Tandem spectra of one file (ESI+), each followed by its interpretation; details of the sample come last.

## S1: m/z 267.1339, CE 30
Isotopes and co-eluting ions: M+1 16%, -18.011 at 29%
267.1333=16 = C13H19N2O4+ (precursor)
221.1289=8 = C12H17N2O2+
166.0862=50 = C9H12NO2+ (*NC(Cc1ccccc1)C(=O)O)
120.0808=33 = C8H10N+ phenylalanine immonium
103.0755=5
103.0388=17
87.0442=7
74.0605=100 = C3H8NO+
59.0497=5
56.0501=8 = C3H6N+
Call: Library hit: H-Thr-Phe-OH; C13H18N2O4; [M+H]+; CC(O)C(N)C(=O)NC(Cc1ccccc1)C(=O)O. Eluted at 4.6 min.

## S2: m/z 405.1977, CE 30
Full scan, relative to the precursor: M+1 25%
405.1993=32 = C16H29N4O8+ (precursor)
387.1855=30
217.0826=100 = C8H13N2O5+
199.0709=35 = C8H11N2O4+
189.1227=90 = C8H17N2O3+
189.0868=47 = C7H13N2O4+
144.0656=52 = C6H10NO3+
143.1181=54 = C7H15N2O+
86.0967=75 = C5H12N+
74.0605=28 = C3H8NO+
Call: Ion C16H29N4O8+, likely [M+H]+ of C16H28N4O8; structure open. Class: Polypeptides. Eluted at 4.6 min.

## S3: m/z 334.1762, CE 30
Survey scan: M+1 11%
334.1754=31 = C17H24N3O4+ (precursor)
316.1291=12
221.0923=100 = C11H13N2O3+
203.0818=16 = C11H11N2O2+
188.0706=8 = C11H10NO2+
175.0865=65 = C10H11N2O+
159.0919=12 = C10H11N2+
158.0600=17 = C10H8NO+
130.0652=21 = C9H8N+
86.0965=54 = C5H12N+
Call: Ion C17H24N3O4+, likely [M+H]+ of C17H23N3O4; structure open. Eluted at 4.6 min.
Chance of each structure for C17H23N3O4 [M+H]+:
  11% CC(C)CC(N)C(=O)NC(CC1C(=O)Nc2ccccc21)C(=O)O (in silico)
  89% other

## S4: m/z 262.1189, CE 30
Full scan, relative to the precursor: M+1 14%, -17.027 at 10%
262.1186=7 = C13H16N3O3+ (precursor)
245.0921=100 = C13H13N2O3+
203.0813=17 = C11H11N2O2+
170.0601=29 = C11H8NO+
159.0917=77 = C10H11N2+ tryptophan immonium
144.0808=66 = C10H10N+
132.0807=28 = C9H10N+ (*Cc1c[nH]c2ccccc12)
130.0651=17 = C9H8N+ indolylmethyl (quinolinium)
87.0442=19
86.0966=8
Call: Putatively Trp-gly (C13H15N3O3, [M+H]+): O=C(NCC(=O)O)C(N)Cc1c[nH]c2ccccc12. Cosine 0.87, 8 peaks. Eluted at 4.7 min.

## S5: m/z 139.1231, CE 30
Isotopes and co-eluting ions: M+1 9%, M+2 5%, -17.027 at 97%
122.0962=47 = C8H12N+
116.9659=35
108.0886=17
92.9337=17
72.0812=100 = C4H10N+
58.9075=17
Call: Ion formula C8H15N2+; adduct and structure open. Eluted at 4.7 min.
Chance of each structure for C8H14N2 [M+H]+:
  17% 4-pyrrol-1-ylbutan-1-amine, NCCCCn1cccc1
  83% other

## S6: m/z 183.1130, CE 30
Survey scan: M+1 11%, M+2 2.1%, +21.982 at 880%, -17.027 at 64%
159.9692=8
155.9749=11
139.1228=26 = C8H15N2+
137.0598=7 = C8H9O2+
131.9742=16
122.0964=83 = C8H12N+
113.9637=29
105.0335=62 = C7H5O+
72.9375=7
72.0812=100 = C4H10N+
Call: Ion formula C9H15N2O2+; adduct and structure open. Another ion of the same compound would help confirm this. Eluted at 4.7 min.

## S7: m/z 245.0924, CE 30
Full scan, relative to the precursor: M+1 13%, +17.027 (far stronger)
245.0921=24 = C13H13N2O3+ (precursor)
203.0813=19 = C11H11N2O2+
200.0705=2
170.0599=32 = C11H8NO+
157.0760=3
145.0847=5
144.0806=100 = C10H10N+
130.0650=11 = C9H8N+
86.0965=16
74.0241=12 = C2H4NO2+
Call: Ion formula C13H13N2O3+; adduct and structure open. Eluted at 4.7 min.

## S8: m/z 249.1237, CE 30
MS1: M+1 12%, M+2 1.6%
232.0966=100 = C13H14NO3+
231.1136=28 = C13H15N2O2+
214.0863=46 = C13H12NO2+
196.0753=11 = C13H10NO+
188.0705=11 = C11H10NO2+
172.0757=43 = C11H10NO+
168.0806=18 = C12H10N+
160.0761=7 = C10H10NO+
158.0964=61 = C11H12N+
144.0806=36 = C10H10N+
Call: Ion C13H17N2O3+, likely [M+H]+ of C13H16N2O3; structure open. Eluted at 4.7 min.
Chance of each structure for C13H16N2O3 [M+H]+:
  19% 2-amino-3-[2-(2-hydroxyethyl)-1H-indol-3-yl]propanoic acid, NC(Cc1c(CCO)[nH]c2ccccc12)C(=O)O
  3% NC(CC12OCCC1Nc1ccccc12)C(=O)O
  3% NC(CC12CCOC1Nc1ccccc12)C(=O)O
  75% other

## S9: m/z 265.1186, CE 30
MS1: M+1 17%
147.0761=12 = C5H11N2O3+ (*NC(CCC(N)=O)C(=O)O)
136.0756=16 = C8H10NO+ (*NC(=O)Cc1ccccc1)
130.0497=100 = C5H8NO3+ (*C(CCC(N)=O)C(=O)O)
129.0658=14 = C5H9N2O2+
120.0807=34
101.0708=5 = C4H9N2O+
91.0542=18 = C7H7+ benzyl/tropylium
84.0444=22 = C4H6NO+
83.0605=5 = C4H7N2+
72.0815=4
Call: Phenylacetylglutamine, C13H16N2O4, [M+H]+, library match (level 2). SMILES NC(=O)CCC(NC(=O)Cc1ccccc1)C(=O)O. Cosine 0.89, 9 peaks. Eluted at 4.7 min.

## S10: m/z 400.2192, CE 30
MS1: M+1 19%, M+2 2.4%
400.2198=16 = C17H30N5O6+ (precursor)
382.2081=13 = C17H28N5O5+
286.1745=10
269.1243=9 = C11H17N4O4+
252.0970=13 = C11H14N3O4+
229.1546=72 = C11H21N2O3+
224.1030=15 = C10H14N3O3+
207.0763=9 = C10H11N2O3+
127.0865=13 = C6H11N2O+
70.0656=100 = C4H8N+
Call: Ion C17H30N5O6+, likely [M+H]+ of C17H29N5O6; structure open. Eluted at 4.7 min.

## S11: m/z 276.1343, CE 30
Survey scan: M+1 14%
259.1074=54 = C14H15N2O3+
231.1128=37 = C13H15N2O2+
170.0599=14 = C11H8NO+
166.0861=61 = C9H12NO2+
159.0915=69 = C10H11N2+
144.0807=34 = C10H10N+
132.0806=21 = C9H10N+
130.0651=15 = C9H8N+
120.0806=100 = C8H10N+
84.0445=46 = C4H6NO+
Call: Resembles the [M+H]+ spectrum of Trp-Phe (NC(Cc1c[nH]c2ccccc12)C(=O)NC(Cc1ccccc1)C(=O)O, m/z 352.1656); the precursor differs by -C6H4. Likely C14H17N3O3, observed as [M+H]+. Treat the relationship as a lead only. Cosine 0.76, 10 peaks. Eluted at 4.7 min.

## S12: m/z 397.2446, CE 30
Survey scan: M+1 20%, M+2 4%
397.2442=39 = C19H33N4O5+ (precursor)
284.1603=34 = C13H22N3O4+
211.1438=36 = C11H19N2O2+
187.1075=43 = C8H15N2O3+
183.1490=24 = C10H19N2O+
126.0549=6 = C6H8NO2+
98.0601=7 = C5H8NO+
86.0965=20 = C5H12N+
84.0810=3
70.0656=100 = C4H8N+
Call: Ion C19H33N4O5+, likely [M+H]+ of C19H32N4O5; structure open. Eluted at 4.8 min.
Chance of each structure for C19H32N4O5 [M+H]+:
  7% CC(C)CC(N)C(=O)N1CCCC1C(=O)N1CCCC1C(=O)NC(C)C(=O)O (in silico)
  7% CCC(C)C(N)C(=O)N1CCCC1C(=O)N1CCCC1C(=O)NC(C)C(=O)O (in silico)
  86% other

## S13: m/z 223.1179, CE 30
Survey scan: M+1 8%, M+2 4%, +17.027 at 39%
200.9719=5
165.0546=11
155.9749=4
149.0235=12
117.0546=100 = C5H9O3+
93.0699=10 = C7H9+
89.0598=12 = C4H9O2+
87.0442=9 = C4H7O2+
73.0289=7 = C3H5O2+
59.0498=33 = C3H7O+
Call: Ion C9H19O6+, likely [M+H]+ of C9H18O6; structure open. Eluted at 4.9 min.
Chance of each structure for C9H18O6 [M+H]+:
  9% methyl 2-[2-[2-(2-hydroxyethoxy)ethoxy]ethoxy]acetate, COC(=O)COCCOCCOCCO
  4% 2-[2-(2-hydroxyethoxy)ethoxy]ethyl 2-methoxyacetate, COCC(=O)OCCOCCOCCO
  87% other

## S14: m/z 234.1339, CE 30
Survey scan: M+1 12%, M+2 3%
234.1340=30 = C10H20NO5+ (precursor)
216.1234=26 = C10H18NO4+
198.1123=33 = C10H16NO3+
138.0911=10 = C8H12NO+
116.0343=13 = C4H6NO3+
109.0649=13 = C7H9O+
99.0805=12 = C6H11O+
90.0550=100 = C3H8NO2+
81.0702=8 = C6H9+
72.0450=8 = C3H6NO+
Call: Ion C10H20NO5+, likely [M+H]+ of C10H19NO5; structure open. Eluted at 4.9 min.
Chance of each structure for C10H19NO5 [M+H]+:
  20% CC(O)C(C)(C)C(O)C(=O)NCCC(=O)O
  10% CCC(C)(CO)C(O)C(=O)NCCC(=O)O (in silico)
  3% CC(C)(CCO)C(O)C(=O)NCCC(=O)O
  67% other

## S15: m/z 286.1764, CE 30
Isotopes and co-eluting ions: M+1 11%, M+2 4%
286.1764=22 = C13H24N3O4+ (precursor)
269.1501=3
229.1550=22 = C11H21N2O3+
155.0815=63 = C7H11N2O2+
127.0865=93 = C6H11N2O+
116.0710=6 = C5H10NO2+
110.0716=3
86.0967=15 = C5H12N+
72.0812=5 = C4H10N+
70.0656=100 = C4H8N+
Call: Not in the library, but it fragments like diprotin A (CCC(C)C(N)C(=O)N1CCCC1C(=O)NC(C(=O)O)C(C)CC) offset by -56.0626 = -C4H8. Formula C13H23N3O4, [M+H]+. The scaffold is a hypothesis. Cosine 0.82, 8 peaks. Eluted at 4.9 min.

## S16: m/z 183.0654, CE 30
177.9566=12
165.0549=67 = C9H9O3+
159.9693=23
155.9748=17
137.0598=87 = C8H9O2+
132.9588=10
131.9744=32
123.0443=23 = C7H7O2+
113.9636=60
105.0335=100 = C7H5O+
Call: Ion C9H11O4+, likely [M+H]+ of C9H10O4; structure open. Eluted at 4.9 min.
Chance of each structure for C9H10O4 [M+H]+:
  30% 3,5-Dihydroxyphenylpropionoic acid, O=C(O)CCc1cc(O)cc(O)c1
  5% Dictyofuran A, Cc1cc2c(o1)CC(O)C(O)C2=O
  3% Cc1cc(CCC(=O)O)oc(=O)c1 (in silico)
  62% other

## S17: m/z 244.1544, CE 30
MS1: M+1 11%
244.1542=28 = C12H22NO4+ (precursor)
185.0808=26 = C9H13O4+
101.0598=5 = C5H9O2+
86.0966=52 = C5H12N+
85.0285=100 = C4H5O2+
84.0812=5 = C5H10N+
83.0495=11 = C5H7O+
70.0657=5 = C4H8N+
68.9130=10
60.0815=4 = C3H10N+
Call: acylcarnitine; CAR 5:1; C12H21NO4; [M+H]+. The chain is known only by its carbons and double bonds. Eluted at 5.0 min.

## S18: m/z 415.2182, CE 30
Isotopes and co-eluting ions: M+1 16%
415.2177=4 = C18H31N4O7+ (precursor)
230.1573=4
229.1547=100 = C11H21N2O3+
229.1315=4
187.0706=4 = C7H11N2O4+
159.0766=6 = C6H11N2O3+
141.0657=6 = C6H9N2O2+
102.0549=4 = C4H8NO2+
86.0966=7 = C5H12N+
70.0656=82 = C4H8N+
Call: Ion C18H31N4O7+, likely [M+H]+ of C18H30N4O7; structure open. Eluted at 5.1 min.

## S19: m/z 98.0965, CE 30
98.0964=80 = C6H12N+ (precursor)
90.9478=11
87.0042=39
81.0701=100 = C6H9+
79.0544=16
72.9376=20
70.0657=20 = C4H8N+
57.9354=20
55.9350=9
55.0549=20 = C4H7+
Call: Ion formula C6H12N+; adduct and structure open. Eluted at 5.1 min.

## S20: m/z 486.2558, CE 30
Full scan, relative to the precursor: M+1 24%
486.2545=12 = C21H36N5O8+ (precursor)
468.2435=16 = C21H34N5O7+
258.1083=9 = C10H16N3O5+
240.0981=14 = C10H14N3O4+
229.1546=100 = C11H21N2O3+
212.1034=16 = C9H14N3O3+
187.1075=16 = C8H15N2O3+
86.0965=8 = C5H12N+
84.0445=16 = C4H6NO+
70.0656=96 = C4H8N+
Call: Ion C21H36N5O8+, likely [M+H]+ of C21H35N5O8; structure open. Eluted at 5.2 min.
Chance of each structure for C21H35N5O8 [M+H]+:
  6% CC(C)CC(NC(=O)C1CCCN1C(=O)C(CCC(N)=O)NC(=O)C(N)CCC(=O)O)C(=O)O (in silico)
  5% CCC(C)C(NC(=O)C1CCCN1C(=O)C(CCC(N)=O)NC(=O)C(N)CCC(=O)O)C(=O)O (in silico)
  89% other

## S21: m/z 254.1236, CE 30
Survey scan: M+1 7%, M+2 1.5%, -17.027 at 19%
237.0967=3
179.0912=10 = C7H15O5+
136.0755=3
135.0652=3
117.0546=100 = C5H9O3+
103.0390=9 = C4H7O3+
90.0630=6
89.0597=11 = C4H9O2+
87.0441=3
59.0498=14 = C3H7O+
Call: Ion formula C9H20NO7+; adduct and structure open. Class: Carboxylic acids and derivatives. Eluted at 5.2 min.

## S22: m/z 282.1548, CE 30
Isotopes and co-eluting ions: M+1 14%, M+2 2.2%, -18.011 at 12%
282.1539=7 = C11H24NO7+ (precursor)
177.1122=9 = C8H17O4+
133.0859=51 = C6H13O3+
120.0811=5 = C8H10N+
117.0545=13 = C5H9O3+
103.0549=4
101.0597=13 = C5H9O2+
89.0598=100 = C4H9O2+
87.0440=5 = C4H7O2+
70.0655=6 = C4H8N+
Call: Ion formula C11H24NO7+; adduct and structure open. Eluted at 5.2 min.

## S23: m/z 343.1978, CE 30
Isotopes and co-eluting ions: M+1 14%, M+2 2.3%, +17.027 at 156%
343.1969=9 = C15H27N4O5+ (precursor)
327.2014=34
229.1549=56 = C11H21N2O3+
228.1347=16 = C10H18N3O3+
200.1394=23 = C9H18N3O2+
133.0858=23 = C6H13O3+
116.0706=24 = C5H10NO2+
89.0598=43 = C4H9O2+
86.0966=20 = C5H12N+
70.0656=100 = C4H8N+
Call: Ion C15H27N4O5+, likely [M+H]+ of C15H26N4O5; structure open. Class: Polypeptides. Eluted at 5.2 min.

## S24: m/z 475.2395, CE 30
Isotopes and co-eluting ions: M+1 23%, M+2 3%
475.2399=26 = C20H35N4O9+ (precursor)
247.1288=41 = C10H19N2O5+
229.1184=97 = C10H17N2O4+
211.1078=30 = C10H15N2O3+
201.1234=58 = C9H17N2O3+
183.1128=100 = C9H15N2O2+
118.0862=24 = C5H12NO2+
102.0549=58 = C4H8NO2+
84.0446=34 = C4H6NO+
72.0813=72 = C4H10N+
Call: Ion C20H35N4O9+, likely [M+H]+ of C20H34N4O9; structure open. Eluted at 5.3 min.
Chance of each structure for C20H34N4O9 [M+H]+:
  13% CC(C)C(NC(=O)C(CCC(=O)O)NC(=O)C(NC(=O)C(N)CCC(=O)O)C(C)C)C(=O)O (in silico)
  87% other

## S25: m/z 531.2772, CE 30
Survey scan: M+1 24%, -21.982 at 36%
531.2836=24
385.2090=31 = C17H29N4O6+
286.1383=58
229.1183=47 = C10H17N2O4+
201.1230=100 = C9H17N2O3+
147.0761=23 = C5H11N2O3+
129.1021=42 = C6H13N2O+
86.0966=39 = C5H12N+
72.0814=44 = C4H10N+
70.0657=33 = C4H8N+
Call: Ion C22H39N6O9+, likely [M+H]+ of C22H38N6O9; structure open. Eluted at 5.3 min.

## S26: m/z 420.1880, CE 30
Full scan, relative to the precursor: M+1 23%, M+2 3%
420.1881=20 = C19H26N5O6+ (precursor)
345.1560=22 = C17H21N4O4+
262.1187=31 = C13H16N3O3+
245.0921=32 = C13H13N2O3+
244.1090=9
187.0867=13 = C11H11N2O+
159.0917=100 = C10H11N2+
144.0809=9 = C10H10N+
132.0809=10 = C9H10N+
74.0607=7 = C3H8NO+
Call: Ion C19H26N5O6+, likely [M+H]+ of C19H25N5O6; structure open. Eluted at 5.4 min.
Chance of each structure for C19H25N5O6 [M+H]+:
  8% CC(O)C(N)C(=O)NCC(=O)NC(Cc1c[nH]c2ccccc12)C(=O)NCC(=O)O (in silico)
  3% CC(O)C(NC(=O)CN)C(=O)NC(Cc1c[nH]c2ccccc12)C(=O)NCC(=O)O (in silico)
  89% other

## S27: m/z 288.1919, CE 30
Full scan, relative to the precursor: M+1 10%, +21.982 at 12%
187.0874=13
171.1131=41 = C8H15N2O2+
143.1179=100 = C7H15N2O+
129.1021=21 = C6H13N2O+
129.0662=8 = C5H9N2O2+
107.0489=8 = C7H7O+
86.0967=50 = C5H12N+
75.0557=12 = C2H7N2O+
74.0606=9 = C3H8NO+
72.0814=20 = C4H10N+
Call: Ion C13H26N3O4+, likely [M+H]+ of C13H25N3O4; structure open. Eluted at 5.4 min.
Chance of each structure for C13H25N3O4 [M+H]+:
  23% Gly-Ile-Val, CCC(C)C(NC(=O)CN)C(=O)NC(C(=O)O)C(C)C
  7% Gly-Leu-Val, CC(C)CC(NC(=O)CN)C(=O)NC(C(=O)O)C(C)C
  70% other

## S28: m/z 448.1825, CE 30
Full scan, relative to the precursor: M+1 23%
430.1714=6 = C20H24N5O6+
373.1516=8 = C18H21N4O5+
355.1400=14 = C18H19N4O4+
262.1186=24 = C13H16N3O3+
245.0921=26 = C13H13N2O3+
187.0864=16 = C11H11N2O+
159.0916=100 = C10H11N2+
144.0806=8 = C10H10N+
132.0807=10 = C9H10N+
70.0656=28 = C4H8N+
Call: Ion C20H26N5O7+, likely [M+H]+ of C20H25N5O7; structure open. Eluted at 5.4 min.
Chance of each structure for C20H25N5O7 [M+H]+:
  24% NC(CCC(=O)O)C(=O)NCC(=O)NC(Cc1c[nH]c2ccccc12)C(=O)NCC(=O)O (in silico)
  76% other

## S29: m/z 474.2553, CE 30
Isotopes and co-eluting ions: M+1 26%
385.2087=43 = C17H29N4O6+
357.2137=21 = C16H29N4O5+
286.1396=41 = C12H20N3O5+
229.1183=38 = C10H17N2O4+
201.1233=100 = C9H17N2O3+
157.0971=33 = C7H13N2O2+
129.1021=50 = C6H13N2O+
86.0965=44 = C5H12N+
72.0812=46 = C4H10N+
70.0656=39 = C4H8N+
Call: Ion C20H36N5O8+, likely [M+H]+ of C20H35N5O8; structure open. Eluted at 5.4 min.

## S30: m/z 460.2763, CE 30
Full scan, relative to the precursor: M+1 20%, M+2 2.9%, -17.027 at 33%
371.2283=13 = C17H31N4O5+
300.1919=28 = C14H26N3O4+
274.1764=14 = C12H24N3O4+
187.1076=32 = C8H15N2O3+
185.1283=15 = C9H17N2O2+
159.1127=39 = C7H15N2O2+
157.1335=8 = C8H17N2O+
86.0965=100 = C5H12N+
72.0813=7 = C4H10N+
70.0657=10 = C4H8N+
Call: Ion C20H38N5O7+, likely [M+H]+ of C20H37N5O7; structure open. Eluted at 5.4 min.
Chance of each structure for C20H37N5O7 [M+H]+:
  11% CCC(C)C(NC(=O)C(NC(=O)C(N)CO)C(C)C)C(=O)NC(C)C(=O)NC(C)C(=O)O (in silico)
  89% other

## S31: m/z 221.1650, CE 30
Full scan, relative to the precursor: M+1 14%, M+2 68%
221.1653=83 = C13H21N2O+ (precursor)
204.1383=41 = C13H18NO+
178.1230=6 = C11H16NO+
120.0808=7 = C8H10N+
111.0806=7 = C7H11O+
103.1230=7 = C5H15N2+
91.0540=24 = C7H7+
86.0965=100 = C5H12N+
69.0705=7 = C5H9+
57.0705=5 = C4H9+
Call: Ion C13H21N2O+, likely [M+H]+ of C13H20N2O; structure open. Class: Benzene and substituted derivatives. Eluted at 5.4 min.
Chance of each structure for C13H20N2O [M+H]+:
  23% N-(5-aminopentyl)-2-phenylacetamide, NCCCCCNC(=O)Cc1ccccc1 (in silico)
  77% other

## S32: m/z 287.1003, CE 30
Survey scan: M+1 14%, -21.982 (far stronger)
287.1002=100 = C13H16N2NaO4+ (precursor)
270.0734=14 = C13H13NNaO4+
270.0489=3
213.8672=2
169.0586=4 = C5H10N2NaO3+
152.0323=4 = C5H7NNaO3+
151.0478=5 = C5H8N2NaO2+
123.0526=8 = C4H8N2NaO+
86.0965=3
70.0656=4
Call: Tentative: Phenylacetylglutamine (C13H16N2O4, [M+Na]+), O=C(O)C(CCC(N)=O)NC(=O)Cc1ccccc1, or a close isomer. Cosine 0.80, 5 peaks. Eluted at 5.5 min.

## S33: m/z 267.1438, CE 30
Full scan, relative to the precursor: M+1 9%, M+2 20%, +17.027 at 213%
133.0858=12 = C6H13O3+
132.0544=10
131.0535=7
130.0497=8
117.0546=100 = C5H9O3+
103.0388=4
89.0598=31 = C4H9O2+
87.0442=6 = C4H7O2+
68.0411=8
59.0498=34 = C3H7O+
Call: Ion formula C11H23O7+; adduct and structure open. Eluted at 5.6 min.

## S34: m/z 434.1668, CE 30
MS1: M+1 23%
434.1671=30 = C19H24N5O7+ (precursor)
416.1558=12 = C19H22N5O6+
262.1188=39 = C13H16N3O3+
205.0973=82 = C11H13N2O2+
188.0706=100 = C11H10NO2+
173.0557=28 = C6H9N2O4+
159.0918=53 = C10H11N2+
146.0601=15 = C9H8NO+
145.0608=20 = C5H9N2O3+
132.0806=16 = C9H10N+
Call: Ion C19H24N5O7+, likely [M+H]+ of C19H23N5O7; structure open. Eluted at 5.6 min.
Chance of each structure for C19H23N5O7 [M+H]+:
  20% NC(CC(=O)O)C(=O)NCC(=O)NCC(=O)NC(Cc1c[nH]c2ccccc12)C(=O)O (in silico)
  4% NCC(=O)NC(CC(=O)O)C(=O)NCC(=O)NC(Cc1c[nH]c2ccccc12)C(=O)O (in silico)
  76% other

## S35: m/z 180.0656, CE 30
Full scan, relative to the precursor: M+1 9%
106.0368=3
105.0334=100 = C7H5O+
95.0491=3
Call: Ion formula C9H10NO3+; adduct and structure open. Class: Benzene and substituted derivatives. Eluted at 5.6 min.

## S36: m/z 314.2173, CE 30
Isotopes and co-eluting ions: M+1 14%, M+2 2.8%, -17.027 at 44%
298.1942=3
297.1907=65 = C13H29O7+
239.1489=16 = C10H23O6+
221.1386=5 = C10H21O5+
177.1122=10
133.0857=65 = C6H13O3+
89.0597=100 = C4H9O2+
87.0441=7 = C4H7O2+
70.0656=5
59.0496=10 = C3H7O+
Call: Ion C13H32NO7+, likely [M+NH4]+ of C13H28O7; structure open. Eluted at 5.6 min.
Chance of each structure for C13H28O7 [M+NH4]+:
  30% hexaethylene glycol monomethyl ether, COCCOCCOCCOCCOCCOCCO
  25% OCCCOCCOCCOCCOCCOCCO
  7% CC(O)COCCOCCOCCOCCOCCO
  38% other

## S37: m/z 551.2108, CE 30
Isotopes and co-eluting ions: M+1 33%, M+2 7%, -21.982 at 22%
288.1039=7
287.1001=100 = C13H16N2NaO4+
270.0741=6 = C13H13NNaO4+
251.1023=3
169.0585=2
152.0319=2
151.0479=2
136.0756=2
123.0530=5 = C4H8N2NaO+
70.0656=2
Call: Ion formula C26H32N4NaO8+; adduct and structure open. Class: Carboxylic acids and derivatives. Eluted at 5.7 min.

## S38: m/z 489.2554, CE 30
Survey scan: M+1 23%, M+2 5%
489.2568=9 = C21H37N4O9+ (precursor)
372.1773=11 = C16H26N3O7+
354.1658=11 = C16H24N3O6+
259.0924=20 = C10H15N2O6+
241.0826=9 = C10H13N2O5+
231.1703=22 = C11H23N2O3+
231.0976=14 = C9H15N2O5+
102.0551=13 = C4H8NO2+
86.0966=100 = C5H12N+
84.0446=17 = C4H6NO+
Call: Ion C21H37N4O9+, likely [M+H]+ of C21H36N4O9; structure open. Eluted at 5.7 min.

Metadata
Instrument: Thermo Scientific Q Exactive Plus
